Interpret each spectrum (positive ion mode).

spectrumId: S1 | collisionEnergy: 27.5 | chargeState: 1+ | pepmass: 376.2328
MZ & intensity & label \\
55.0551 & 30 & C4H7+ \\
67.0551 & 22 & C5H7+ \\
69.0706 & 23 & C5H9+ \\
69.0957 & 20 &  \\
79.0549 & 62 & C6H7+ \\
81.0706 & 18 & C6H9+ \\
83.0862 & 26 & C6H11+ \\
91.0548 & 22 & C7H7+ \\
93.0704 & 52 & C7H9+ \\
97.1016 & 39 & C7H13+ \\
107.0496 & 17 & C7H7O+ \\
107.0858 & 54 & C8H11+ \\
115.0755 & 19 & C6H11O2+ \\
121.1014 & 34 & C9H13+ \\
125.0961 & 39 & C8H13O+ \\
135.0805 & 38 & C9H11O+ \\
153.0911 & 57 & C9H13O2+ \\
189.1121 & 37 & C9H17O4+ loss of C9H17NO3 \\
227.1277 & 34 & C12H19O4+ loss of C6H15NO3 \\
245.1382 & 80 & C12H21O5+ loss of C6H13NO2 \\
323.1848 & 23 & C18H27O5+ loss of 2 H2O + NH3 \\
341.1960 & 100 & C18H29O6+ loss of H2O + NH3 \\
Assignment: Ion C18H34NO7+, likely [M+NH4]+ of C18H30O7; structure open.
Chance of each structure for C18H30O7 [M+NH4]+: 9-[(8-carboxyoctanoyl)oxy]-9-oxononanoic acid, O=C(O)CCCCCCCC(=O)OC(=O)CCCCCCCC(=O)O (0.43); other (0.57)

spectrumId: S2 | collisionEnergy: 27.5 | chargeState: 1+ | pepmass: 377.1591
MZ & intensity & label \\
69.8852 & 6 &  \\
91.0548 & 10 & C7H7+ \\
131.0490 & 7 & C9H7O+ \\
137.0596 & 12 & C8H9O2+ \\
151.0753 & 13 & C9H11O2+ \\
153.0548 & 7 & C8H9O3+ \\
153.0698 & 6 & C12H9+ \\
165.0695 & 12 & C13H9+ \\
181.0650 & 8 & C13H9O+ loss of C7H16O6 \\
183.0809 & 12 & C13H11O+ loss of C7H14O6 \\
199.0758 & 7 & C13H11O2+ loss of C7H14O5 \\
211.0755 & 14 & C14H11O2+ loss of C6H14O5 \\
223.0391 & 5 &  \\
227.0705 & 19 & C14H11O3+ loss of C6H14O4 \\
239.0704 & 5 &  \\
243.1009 & 10 &  \\
255.0648 & 9 &  \\
271.0958 & 21 &  \\
288.0988 & 100 & C16H16O5+• \\
301.1072 & 7 & C17H17O5+ loss of C3H8O2 \\
302.1146 & 38 & C17H18O5+• \\
303.1222 & 24 & C17H19O5+ loss of C3H6O2 \\
Assignment: Ion C20H25O7+, likely [M+H]+ of C20H24O7; structure open. Likely class: Stilbenes.

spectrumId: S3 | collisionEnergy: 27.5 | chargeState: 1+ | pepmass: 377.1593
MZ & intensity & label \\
65.0394 & 6 & C5H5+ \\
69.0910 & 5 &  \\
93.0340 & 5 & C6H5O+ \\
111.0445 & 8 & C6H7O2+ \\
125.0598 & 8 & C7H9O2+ \\
135.0805 & 5 & C9H11O+ \\
137.0598 & 13 & C8H9O2+ \\
151.0391 & 100 & C8H7O3+ \\
151.0749 & 10 & C9H11O2+ \\
153.0547 & 16 & C8H9O3+ \\
161.0596 & 14 & C10H9O2+ \\
163.0756 & 7 & C10H11O2+ \\
189.0910 & 15 & C12H13O2+ loss of C8H12O5 \\
191.0704 & 10 & C11H11O3+ loss of C9H14O4 \\
195.1018 & 5 & C11H15O3+ loss of C9H10O4 \\
207.1015 & 16 & C12H15O3+ loss of C8H10O4 \\
235.0961 & 5 & C13H15O4+ loss of C7H10O3 \\
285.1117 & 5 & C17H17O4+ loss of C3H8O3 \\
313.1067 & 6 & C18H17O5+ loss of C2H8O2 \\
329.1382 & 5 & C19H21O5+ loss of CH4O2 \\
341.1385 & 8 & C20H21O5+ loss of 2 H2O \\
359.1488 & 16 & C20H23O6+ loss of H2O \\
Assignment: Ion C20H25O7+, likely [M+H]+ of C20H24O7; structure open.

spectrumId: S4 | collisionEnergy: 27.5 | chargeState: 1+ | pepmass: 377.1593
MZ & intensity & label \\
91.0548 & 21 & C7H7+ \\
103.0547 & 100 & C8H7+ \\
105.0703 & 11 & C8H9+ \\
107.0495 & 25 & C7H7O+ \\
119.0494 & 11 & C8H7O+ \\
131.0492 & 64 & C9H7O+ \\
133.0652 & 12 & C9H9O+ \\
137.0598 & 56 & C8H9O2+ \\
147.0440 & 22 & C9H7O2+ \\
149.0598 & 27 & C9H9O2+ \\
151.0756 & 14 & C9H11O2+ \\
153.0546 & 36 & C8H9O3+ \\
161.0597 & 12 & C10H9O2+ \\
163.0754 & 39 & C10H11O2+ \\
164.0834 & 40 & C10H12O2+• \\
165.0548 & 25 & C9H9O3+ \\
167.0705 & 16 & C9H11O3+ \\
177.0544 & 20 & C10H9O3+ \\
179.0703 & 69 & C10H11O3+ loss of C10H14O4 \\
191.0702 & 44 & C11H11O3+ loss of C9H14O4 \\
315.1225 & 53 & C18H19O5+ loss of C2H6O2 \\
341.1382 & 16 & C20H21O5+ loss of 2 H2O \\
Assignment: Composition C20H25O7+; not identified further.

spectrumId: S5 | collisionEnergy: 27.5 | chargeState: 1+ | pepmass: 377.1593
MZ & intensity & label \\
65.0394 & 6 & C5H5+ \\
69.0910 & 5 &  \\
93.0340 & 5 & C6H5O+ \\
111.0445 & 8 & C6H7O2+ \\
125.0598 & 8 & C7H9O2+ \\
135.0805 & 5 & C9H11O+ \\
137.0598 & 13 & C8H9O2+ \\
151.0391 & 100 & C8H7O3+ \\
151.0749 & 10 & C9H11O2+ \\
153.0547 & 16 & C8H9O3+ \\
161.0596 & 14 & C10H9O2+ \\
163.0756 & 7 & C10H11O2+ \\
189.0910 & 15 & C12H13O2+ loss of C8H12O5 \\
191.0704 & 10 & C11H11O3+ loss of C9H14O4 \\
195.1018 & 5 & C11H15O3+ loss of C9H10O4 \\
207.1015 & 16 & C12H15O3+ loss of C8H10O4 \\
235.0961 & 5 & C13H15O4+ loss of C7H10O3 \\
285.1117 & 5 & C17H17O4+ loss of C3H8O3 \\
313.1067 & 6 & C18H17O5+ loss of C2H8O2 \\
329.1382 & 5 & C19H21O5+ loss of CH4O2 \\
341.1385 & 8 & C20H21O5+ loss of 2 H2O \\
359.1488 & 16 & C20H23O6+ loss of H2O \\
Assignment: Ion C20H25O7+, likely [M+H]+ of C20H24O7; structure open.

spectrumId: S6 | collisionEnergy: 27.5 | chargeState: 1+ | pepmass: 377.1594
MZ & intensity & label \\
91.0548 & 17 & C7H7+ \\
107.0495 & 33 & C7H7O+ \\
119.0495 & 10 & C8H7O+ \\
121.0650 & 23 & C8H9O+ \\
131.0493 & 12 & C9H7O+ \\
135.0441 & 14 & C8H7O2+ \\
139.0390 & 12 & C7H7O3+ \\
146.0726 & 29 & C10H10O+• \\
147.0440 & 18 & C9H7O2+ \\
147.0805 & 14 & C10H11O+ \\
151.0753 & 28 & C9H11O2+ \\
162.0675 & 11 & C10H10O2+• \\
163.0390 & 25 & C9H7O3+ \\
163.0754 & 30 & C10H11O2+ \\
165.0549 & 22 & C9H9O3+ \\
165.0910 & 21 & C10H13O2+ \\
177.0547 & 31 & C10H9O3+ \\
177.0909 & 35 & C11H13O2+ \\
178.0988 & 100 & C11H14O2+• \\
179.1065 & 25 & C11H15O2+ loss of C9H10O5 \\
315.1228 & 16 & C18H19O5+ loss of C2H6O2 \\
341.1382 & 14 & C20H21O5+ loss of 2 H2O \\
Assignment: Composition C20H25O7+; not identified further.

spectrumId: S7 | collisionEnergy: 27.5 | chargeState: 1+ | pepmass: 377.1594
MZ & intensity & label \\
79.0549 & 14 & C6H7+ \\
91.0548 & 23 & C7H7+ \\
105.0702 & 13 & C8H9+ \\
107.0496 & 35 & C7H7O+ \\
119.0496 & 12 & C8H7O+ \\
121.0651 & 25 & C8H9O+ \\
135.0443 & 19 & C8H7O2+ \\
137.0597 & 16 & C8H9O2+ \\
146.0727 & 35 & C10H10O+• \\
147.0439 & 28 & C9H7O2+ \\
147.0808 & 14 & C10H11O+ \\
151.0755 & 28 & C9H11O2+ \\
162.0675 & 12 & C10H10O2+• \\
163.0390 & 32 & C9H7O3+ \\
163.0754 & 37 & C10H11O2+ \\
165.0549 & 22 & C9H9O3+ \\
165.0911 & 17 & C10H13O2+ \\
177.0548 & 31 & C10H9O3+ \\
177.0910 & 29 & C11H13O2+ \\
178.0989 & 100 & C11H14O2+• \\
315.1230 & 21 & C18H19O5+ loss of C2H6O2 \\
341.1384 & 20 & C20H21O5+ loss of 2 H2O \\
Assignment: Composition C20H25O7+; not identified further.

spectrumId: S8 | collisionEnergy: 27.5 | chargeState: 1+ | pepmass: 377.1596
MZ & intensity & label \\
91.0549 & 30 & C7H7+ \\
103.0547 & 100 & C8H7+ \\
107.0496 & 41 & C7H7O+ \\
121.0651 & 20 & C8H9O+ \\
131.0493 & 74 & C9H7O+ \\
137.0598 & 48 & C8H9O2+ \\
146.0727 & 22 & C10H10O+• \\
147.0442 & 35 & C9H7O2+ \\
149.0599 & 22 & C9H9O2+ \\
151.0754 & 30 & C9H11O2+ \\
153.0545 & 41 & C8H9O3+ \\
163.0393 & 24 & C9H7O3+ \\
163.0755 & 56 & C10H11O2+ \\
164.0834 & 43 & C10H12O2+• \\
165.0548 & 31 & C9H9O3+ \\
177.0549 & 31 & C10H9O3+ \\
177.0911 & 23 & C11H13O2+ \\
178.0990 & 70 & C11H14O2+• \\
179.0703 & 60 & C10H11O3+ loss of C10H14O4 \\
191.0703 & 45 & C11H11O3+ loss of C9H14O4 \\
315.1224 & 55 & C18H19O5+ loss of C2H6O2 \\
341.1391 & 27 & C20H21O5+ loss of 2 H2O \\
Assignment: Ion C20H25O7+, likely [M+H]+ of C20H24O7; structure open.

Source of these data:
Source given for the study: Callistemon rigidus
MS platform: Q Exactive
Data set: Reference metabolome of Callistemon rigidus, several tissues, redundant spectra removed
